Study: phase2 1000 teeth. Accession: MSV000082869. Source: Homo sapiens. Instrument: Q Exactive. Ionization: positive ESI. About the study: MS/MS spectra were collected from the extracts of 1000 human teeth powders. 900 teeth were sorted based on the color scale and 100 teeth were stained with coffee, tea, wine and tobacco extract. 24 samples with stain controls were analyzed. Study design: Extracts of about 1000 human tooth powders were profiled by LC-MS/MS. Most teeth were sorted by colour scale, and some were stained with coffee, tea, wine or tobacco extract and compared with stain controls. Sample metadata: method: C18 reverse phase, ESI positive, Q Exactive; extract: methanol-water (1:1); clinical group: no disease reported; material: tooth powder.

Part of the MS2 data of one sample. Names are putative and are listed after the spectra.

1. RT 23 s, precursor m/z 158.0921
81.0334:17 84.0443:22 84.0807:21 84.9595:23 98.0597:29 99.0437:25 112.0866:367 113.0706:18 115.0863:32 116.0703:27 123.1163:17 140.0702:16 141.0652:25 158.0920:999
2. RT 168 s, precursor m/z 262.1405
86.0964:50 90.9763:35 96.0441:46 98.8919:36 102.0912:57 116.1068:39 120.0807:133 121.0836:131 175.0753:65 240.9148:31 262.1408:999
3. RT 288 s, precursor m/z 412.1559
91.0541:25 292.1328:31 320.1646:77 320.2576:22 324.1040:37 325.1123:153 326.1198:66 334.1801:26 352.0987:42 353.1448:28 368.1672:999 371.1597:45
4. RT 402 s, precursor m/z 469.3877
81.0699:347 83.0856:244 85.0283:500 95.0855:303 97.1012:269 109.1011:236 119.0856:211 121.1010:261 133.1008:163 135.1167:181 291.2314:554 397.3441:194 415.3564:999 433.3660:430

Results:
1 (158.0921): The ion is C6H12N3O2+. Class: Carboxylic acids and derivatives.
Annotated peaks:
- 158.0920 C6H12N3O2+ precursor
- 141.0652 C6H9N2O2+ loss of NH3
- 116.0703 C5H10NO2+ loss of CH2N2
- 115.0863 C5H11N2O+ loss of HNCO
- 113.0706 C5H9N2O+ loss of CH3NO
- 112.0866 C5H10N3+ loss of CH2O2
- 99.0437 C5H7O2+ loss of CH5N3
- 98.0597 C5H8NO+ loss of CH4N2O
- 84.0807 C5H10N+ loss of CH2N2O2
- 84.0443 C4H6NO+ loss of C2H6N2O
- 81.0334 C5H5O+ loss of CH7N3O
2 (262.1405): The ion is C13H21NNaO3+. This ion alone may not settle the call. (p = 0.91).
Annotated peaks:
- 262.1408 C13H21NNaO3+ precursor
- 175.0753 C11H11O2+ loss of C2H10NNaO
- 120.0807 C8H10N+
- 116.1068 C6H14NO+
- 102.0912 C5H12NO+
- 96.0441 C5H6NO+
- 86.0964 C5H12N+
3 (412.1559): Ion C23H26NO4S+, likely [M+H]+ of C23H25NO4S; structure open. (p = 0.77).
Annotated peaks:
- 368.1672 C22H26NO2S+ loss of CO2
- 352.0987 C20H18NO3S+ loss of C3H8O
- 326.1198 C19H20NO2S+ loss of C4H6O2
- 325.1123 C19H19NO2S+•
- 320.1646 C21H22NO2+ loss of C2H4O2S
4 (469.3877): Tentative composition C28H53O5+.
Annotated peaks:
- 433.3660 C28H49O3+ loss of 2 H2O
- 415.3564 C28H47O2+ loss of 3 H2O
- 397.3441 C28H45O+ loss of H8O4
- 135.1167 C10H15+
- 133.1008 C10H13+
- 121.1010 C9H13+
- 119.0856 C9H11+
- 109.1011 C8H13+
- 97.1012 C7H13+
- 95.0855 C7H11+
- 85.0283 C4H5O2+
- 83.0856 C6H11+
- 81.0699 C6H9+
